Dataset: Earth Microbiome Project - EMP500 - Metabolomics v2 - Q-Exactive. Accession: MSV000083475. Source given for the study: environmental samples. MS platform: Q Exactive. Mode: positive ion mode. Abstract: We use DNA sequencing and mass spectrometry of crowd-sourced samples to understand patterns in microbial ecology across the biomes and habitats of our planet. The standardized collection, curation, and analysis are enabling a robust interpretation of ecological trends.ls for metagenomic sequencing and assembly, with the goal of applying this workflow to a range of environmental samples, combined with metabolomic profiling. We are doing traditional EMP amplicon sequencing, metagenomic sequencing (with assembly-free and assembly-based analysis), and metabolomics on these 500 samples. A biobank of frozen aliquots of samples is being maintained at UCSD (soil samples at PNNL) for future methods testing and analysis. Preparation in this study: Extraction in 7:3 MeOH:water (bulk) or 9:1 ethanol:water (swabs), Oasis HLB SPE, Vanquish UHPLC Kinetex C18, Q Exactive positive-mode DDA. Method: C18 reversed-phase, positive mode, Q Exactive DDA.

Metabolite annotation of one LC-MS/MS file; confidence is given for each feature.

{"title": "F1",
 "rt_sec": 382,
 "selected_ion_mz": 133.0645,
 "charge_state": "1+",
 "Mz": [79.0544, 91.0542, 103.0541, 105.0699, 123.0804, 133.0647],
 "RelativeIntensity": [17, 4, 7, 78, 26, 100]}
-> Composition C9H9O+; not identified further. Confidence 1.00.

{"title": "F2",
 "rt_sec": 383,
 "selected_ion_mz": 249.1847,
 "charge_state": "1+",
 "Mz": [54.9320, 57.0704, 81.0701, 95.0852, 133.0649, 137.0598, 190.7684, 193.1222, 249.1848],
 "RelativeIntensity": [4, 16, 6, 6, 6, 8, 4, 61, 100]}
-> Composition C16H25O2+; not identified further. Confidence 1.00.

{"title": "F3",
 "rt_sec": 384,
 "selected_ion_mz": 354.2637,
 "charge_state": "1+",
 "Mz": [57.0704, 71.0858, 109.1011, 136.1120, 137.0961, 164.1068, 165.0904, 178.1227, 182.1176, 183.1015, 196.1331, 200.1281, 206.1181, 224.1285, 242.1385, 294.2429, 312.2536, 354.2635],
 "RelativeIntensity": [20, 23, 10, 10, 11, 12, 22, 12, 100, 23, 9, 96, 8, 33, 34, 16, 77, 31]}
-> Composition C20H36NO4+; not identified further. Confidence 1.00.

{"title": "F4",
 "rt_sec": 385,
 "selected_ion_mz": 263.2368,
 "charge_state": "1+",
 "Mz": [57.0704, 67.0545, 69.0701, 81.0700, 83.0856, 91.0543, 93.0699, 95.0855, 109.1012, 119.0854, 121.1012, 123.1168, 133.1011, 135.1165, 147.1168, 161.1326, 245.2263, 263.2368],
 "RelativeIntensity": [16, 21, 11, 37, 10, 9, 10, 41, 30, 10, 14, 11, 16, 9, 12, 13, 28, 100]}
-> Composition C18H31O+; not identified further. Confidence 1.00.

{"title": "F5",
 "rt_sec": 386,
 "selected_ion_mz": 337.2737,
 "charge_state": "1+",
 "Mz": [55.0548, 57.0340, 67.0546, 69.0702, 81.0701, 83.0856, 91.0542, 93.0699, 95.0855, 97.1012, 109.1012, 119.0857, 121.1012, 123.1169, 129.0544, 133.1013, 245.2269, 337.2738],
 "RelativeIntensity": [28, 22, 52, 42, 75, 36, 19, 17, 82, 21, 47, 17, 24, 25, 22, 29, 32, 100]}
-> Composition C21H37O3+; not identified further. Confidence 1.00.

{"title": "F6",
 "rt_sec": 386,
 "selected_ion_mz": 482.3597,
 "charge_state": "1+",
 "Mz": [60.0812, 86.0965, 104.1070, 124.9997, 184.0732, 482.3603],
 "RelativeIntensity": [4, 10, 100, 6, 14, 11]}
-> LPC O-16:0, C24H52NO6P, [M+H]+ (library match). The spectrum gives chain length, not branching or attachment site.

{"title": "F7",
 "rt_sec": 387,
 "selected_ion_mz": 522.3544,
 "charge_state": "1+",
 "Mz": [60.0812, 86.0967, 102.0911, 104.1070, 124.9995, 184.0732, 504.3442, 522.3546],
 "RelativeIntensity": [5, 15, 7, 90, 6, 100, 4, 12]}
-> Lipid: LPC 18:1 (C26H52NO7P, [M+H]+).

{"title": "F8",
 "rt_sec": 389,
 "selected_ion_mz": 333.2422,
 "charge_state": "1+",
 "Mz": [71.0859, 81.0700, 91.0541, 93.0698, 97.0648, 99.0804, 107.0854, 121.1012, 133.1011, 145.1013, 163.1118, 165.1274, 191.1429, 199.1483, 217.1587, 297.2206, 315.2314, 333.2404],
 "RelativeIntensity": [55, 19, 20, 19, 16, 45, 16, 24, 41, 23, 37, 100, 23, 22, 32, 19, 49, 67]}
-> Composition C21H33O3+; not identified further. Confidence 1.00.

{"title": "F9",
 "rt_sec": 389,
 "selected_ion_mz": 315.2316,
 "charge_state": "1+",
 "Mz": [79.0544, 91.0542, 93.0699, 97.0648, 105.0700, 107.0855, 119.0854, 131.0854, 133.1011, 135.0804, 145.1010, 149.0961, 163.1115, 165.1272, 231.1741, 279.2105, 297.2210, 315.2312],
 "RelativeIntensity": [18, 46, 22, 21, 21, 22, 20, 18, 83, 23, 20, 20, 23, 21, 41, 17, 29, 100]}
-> Composition C21H31O2+; not identified further. Confidence 0.99.

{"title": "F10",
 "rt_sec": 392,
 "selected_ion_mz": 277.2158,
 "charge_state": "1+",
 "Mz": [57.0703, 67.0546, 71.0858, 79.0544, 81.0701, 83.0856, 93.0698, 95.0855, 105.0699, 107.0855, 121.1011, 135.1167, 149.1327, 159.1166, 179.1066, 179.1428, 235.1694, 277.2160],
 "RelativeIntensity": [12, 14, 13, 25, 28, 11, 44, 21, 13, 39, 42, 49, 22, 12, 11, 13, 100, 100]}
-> Composition C18H29O2+; not identified further. Confidence 1.00.

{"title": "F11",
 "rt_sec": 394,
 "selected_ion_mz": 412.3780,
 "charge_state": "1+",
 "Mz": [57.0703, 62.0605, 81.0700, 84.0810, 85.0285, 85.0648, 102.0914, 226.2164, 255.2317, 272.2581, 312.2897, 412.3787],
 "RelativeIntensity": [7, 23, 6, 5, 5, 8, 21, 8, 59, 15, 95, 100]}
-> Likely formula C25H49NO3 ([M+H]+, ion C25H50NO3+). Confidence 0.88.
Chance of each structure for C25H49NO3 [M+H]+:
CCCCCCCCCCCCCC(=O)OCCN1C(C)(C)CC(O)CC1(C)C (in silico) 0.18
something else 0.82

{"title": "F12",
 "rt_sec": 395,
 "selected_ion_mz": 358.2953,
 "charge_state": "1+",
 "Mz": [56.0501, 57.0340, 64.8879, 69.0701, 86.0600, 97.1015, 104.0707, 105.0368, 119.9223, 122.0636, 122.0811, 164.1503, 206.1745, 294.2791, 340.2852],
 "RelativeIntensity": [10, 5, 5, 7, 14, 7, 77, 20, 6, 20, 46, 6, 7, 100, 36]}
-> Composition C20H40NO4+; not identified further. Confidence 0.99.

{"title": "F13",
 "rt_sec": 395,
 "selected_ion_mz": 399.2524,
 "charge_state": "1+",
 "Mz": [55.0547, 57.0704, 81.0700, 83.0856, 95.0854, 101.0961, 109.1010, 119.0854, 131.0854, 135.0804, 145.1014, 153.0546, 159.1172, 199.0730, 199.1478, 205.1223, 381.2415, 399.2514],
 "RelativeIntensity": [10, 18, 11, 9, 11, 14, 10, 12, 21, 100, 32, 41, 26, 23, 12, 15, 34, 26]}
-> Likely formula C25H34O4 ([M+H]+, ion C25H35O4+). Confidence 0.84.
Chance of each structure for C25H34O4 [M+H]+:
CC(=CCCc1ccoc1)CCC=C(C)CCCC(C)=Cc1oc(O)c(C)c1O 0.30
something else 0.70

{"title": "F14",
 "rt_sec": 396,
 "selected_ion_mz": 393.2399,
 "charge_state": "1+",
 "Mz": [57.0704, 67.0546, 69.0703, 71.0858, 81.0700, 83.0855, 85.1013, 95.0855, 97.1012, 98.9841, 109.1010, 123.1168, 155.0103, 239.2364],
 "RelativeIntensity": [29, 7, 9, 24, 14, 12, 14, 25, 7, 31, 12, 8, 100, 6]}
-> Composition C19H38O6P+; not identified further. Confidence 1.00.
Chance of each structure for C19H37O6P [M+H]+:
CPA(16:0/0:0), CCCCCCCCCCCCCCCC(=O)OCC1COP(=O)(O)O1 0.30
something else 0.70

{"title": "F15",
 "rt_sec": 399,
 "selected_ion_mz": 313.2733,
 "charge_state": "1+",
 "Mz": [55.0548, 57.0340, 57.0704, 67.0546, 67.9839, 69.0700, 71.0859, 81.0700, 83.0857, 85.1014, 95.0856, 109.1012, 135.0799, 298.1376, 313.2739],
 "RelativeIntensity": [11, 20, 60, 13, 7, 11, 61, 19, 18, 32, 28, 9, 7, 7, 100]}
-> Composition C19H37O3+; not identified further. Confidence 1.00.

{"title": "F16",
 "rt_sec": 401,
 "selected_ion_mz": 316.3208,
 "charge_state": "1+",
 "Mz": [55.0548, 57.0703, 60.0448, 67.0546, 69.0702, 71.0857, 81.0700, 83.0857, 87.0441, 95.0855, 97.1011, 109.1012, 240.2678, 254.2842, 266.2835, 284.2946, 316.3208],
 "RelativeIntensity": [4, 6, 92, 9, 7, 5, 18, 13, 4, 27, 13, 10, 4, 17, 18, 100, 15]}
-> Likely formula C19H41NO2 ([M+H]+, ion C19H42NO2+). Confidence 0.98.

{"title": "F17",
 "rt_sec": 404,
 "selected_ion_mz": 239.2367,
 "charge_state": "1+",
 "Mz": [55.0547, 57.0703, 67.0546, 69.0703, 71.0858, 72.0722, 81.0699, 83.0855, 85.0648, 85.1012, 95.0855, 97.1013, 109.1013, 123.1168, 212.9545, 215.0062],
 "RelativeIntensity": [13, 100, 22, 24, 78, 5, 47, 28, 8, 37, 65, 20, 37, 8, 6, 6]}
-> Composition C16H31O+; not identified further. Confidence 1.00.

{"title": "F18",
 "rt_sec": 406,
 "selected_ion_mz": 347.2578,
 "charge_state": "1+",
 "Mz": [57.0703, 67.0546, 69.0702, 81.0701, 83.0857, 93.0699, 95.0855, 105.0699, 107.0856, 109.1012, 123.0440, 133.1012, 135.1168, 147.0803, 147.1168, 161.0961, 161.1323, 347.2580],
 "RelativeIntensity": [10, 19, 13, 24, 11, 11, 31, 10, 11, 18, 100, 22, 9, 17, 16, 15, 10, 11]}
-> Composition C22H35O3+; not identified further. Confidence 1.00.

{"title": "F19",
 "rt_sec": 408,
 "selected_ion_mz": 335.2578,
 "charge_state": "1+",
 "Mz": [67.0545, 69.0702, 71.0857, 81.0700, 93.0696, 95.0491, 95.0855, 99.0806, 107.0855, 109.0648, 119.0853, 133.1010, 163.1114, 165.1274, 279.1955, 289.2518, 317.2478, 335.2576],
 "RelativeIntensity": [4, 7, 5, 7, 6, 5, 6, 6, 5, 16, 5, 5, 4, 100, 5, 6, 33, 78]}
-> Composition C21H35O3+; not identified further. Confidence 0.99.

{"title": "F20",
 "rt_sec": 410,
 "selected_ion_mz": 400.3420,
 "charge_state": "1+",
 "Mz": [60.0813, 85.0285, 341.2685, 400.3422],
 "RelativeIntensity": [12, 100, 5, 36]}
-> Composition C23H46NO4+; not identified further. Confidence 1.00.

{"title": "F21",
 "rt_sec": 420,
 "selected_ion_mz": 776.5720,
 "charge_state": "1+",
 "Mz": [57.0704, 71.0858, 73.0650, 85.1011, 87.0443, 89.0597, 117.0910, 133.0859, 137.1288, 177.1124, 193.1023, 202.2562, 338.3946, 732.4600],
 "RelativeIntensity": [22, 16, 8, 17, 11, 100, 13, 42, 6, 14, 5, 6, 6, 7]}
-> Likely formula C38H78O14 ([M+NH4]+, ion C38H82NO14+). Confidence 0.91.
Chance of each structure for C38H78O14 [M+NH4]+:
CCCCCCCCCCCCOCCOCCOCCOCCOCCOCCOCCOCCOCCOCCOCCOCCOCCO 0.47
something else 0.53

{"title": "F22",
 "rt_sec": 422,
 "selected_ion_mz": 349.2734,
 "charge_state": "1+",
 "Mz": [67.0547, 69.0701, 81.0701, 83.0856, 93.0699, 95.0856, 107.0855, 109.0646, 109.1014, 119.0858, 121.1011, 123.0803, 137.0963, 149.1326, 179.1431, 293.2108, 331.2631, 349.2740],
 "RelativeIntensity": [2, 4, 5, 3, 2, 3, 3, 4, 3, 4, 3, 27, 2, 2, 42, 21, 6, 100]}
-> Composition C22H37O3+; not identified further. Confidence 0.99.

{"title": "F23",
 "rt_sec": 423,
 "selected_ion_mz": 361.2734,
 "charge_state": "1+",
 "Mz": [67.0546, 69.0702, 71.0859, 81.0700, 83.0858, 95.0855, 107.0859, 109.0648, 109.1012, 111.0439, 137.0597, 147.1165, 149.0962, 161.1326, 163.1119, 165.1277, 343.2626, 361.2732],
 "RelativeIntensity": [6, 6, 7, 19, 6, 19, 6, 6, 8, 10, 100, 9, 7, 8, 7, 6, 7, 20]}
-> Composition C23H37O3+; not identified further. Confidence 0.99.

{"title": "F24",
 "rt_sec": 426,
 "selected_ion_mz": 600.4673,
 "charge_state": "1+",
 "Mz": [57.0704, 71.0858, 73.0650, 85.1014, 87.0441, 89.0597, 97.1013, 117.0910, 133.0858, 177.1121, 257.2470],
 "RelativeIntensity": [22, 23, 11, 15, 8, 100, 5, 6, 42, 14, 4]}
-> [M+NH4]+, C30H62O10, CCCCCCCCCCCCOCCOCCOCCOCCOCCOCCOCCOCCOCCO, Polidocanol [level 2] Branching and double-bond position are not determined by this spectrum.

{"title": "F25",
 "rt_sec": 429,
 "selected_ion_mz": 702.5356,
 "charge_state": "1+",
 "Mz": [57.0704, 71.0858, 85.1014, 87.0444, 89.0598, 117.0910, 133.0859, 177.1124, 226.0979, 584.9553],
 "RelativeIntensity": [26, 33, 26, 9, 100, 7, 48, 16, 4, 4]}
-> Likely formula C35H72O12 ([M+NH4]+, ion C35H76NO12+). Class: Organooxygen compounds. Confidence 0.95.
Chance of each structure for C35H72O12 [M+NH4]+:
CCCCCCCCCCCCCOCCOCCOCCOCCOCCOCCOCCOCCOCCOCCOCCO 0.30
CC(C)CCCCCCCCCCOCCOCCOCCOCCOCCOCCOCCOCCOCCOCCOCCO 0.08
something else 0.62

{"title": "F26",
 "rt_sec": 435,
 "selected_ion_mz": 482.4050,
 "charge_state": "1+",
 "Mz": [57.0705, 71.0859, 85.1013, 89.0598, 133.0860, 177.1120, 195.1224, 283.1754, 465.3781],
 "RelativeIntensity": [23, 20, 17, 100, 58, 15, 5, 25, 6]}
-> Likely formula C25H52O7 ([M+NH4]+, ion C25H56NO7+). Confidence 0.99.
Chance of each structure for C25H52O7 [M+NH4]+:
CCCCCCCCCCCCCOCCOCCOCCOCCOCCOCCO 0.30
CC(C)CCCCCCCCCCOCCOCCOCCOCCOCCOCCO 0.11
something else 0.59

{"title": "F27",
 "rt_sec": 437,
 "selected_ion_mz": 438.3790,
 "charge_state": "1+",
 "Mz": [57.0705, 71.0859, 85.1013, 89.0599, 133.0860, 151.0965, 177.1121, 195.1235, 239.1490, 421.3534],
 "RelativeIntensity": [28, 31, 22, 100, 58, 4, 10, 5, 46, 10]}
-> Likely formula C23H48O6 ([M+NH4]+, ion C23H52NO6+). Confidence 0.98.
Chance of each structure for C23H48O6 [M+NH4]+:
2-[2-[2-[2-(2-tridecoxyethoxy)ethoxy]ethoxy]ethoxy]ethanol, CCCCCCCCCCCCCOCCOCCOCCOCCOCCO 0.30
something else 0.70

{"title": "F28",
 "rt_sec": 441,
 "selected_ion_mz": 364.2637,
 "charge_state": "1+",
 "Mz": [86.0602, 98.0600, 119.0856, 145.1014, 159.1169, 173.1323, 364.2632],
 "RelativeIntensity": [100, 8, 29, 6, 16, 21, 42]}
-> Composition C25H34NO+; not identified further. Confidence 0.96.

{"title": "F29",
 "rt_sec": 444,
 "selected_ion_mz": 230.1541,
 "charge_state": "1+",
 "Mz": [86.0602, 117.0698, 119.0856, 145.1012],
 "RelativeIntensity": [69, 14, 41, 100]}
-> Composition C15H20NO+; not identified further. Confidence 0.99.
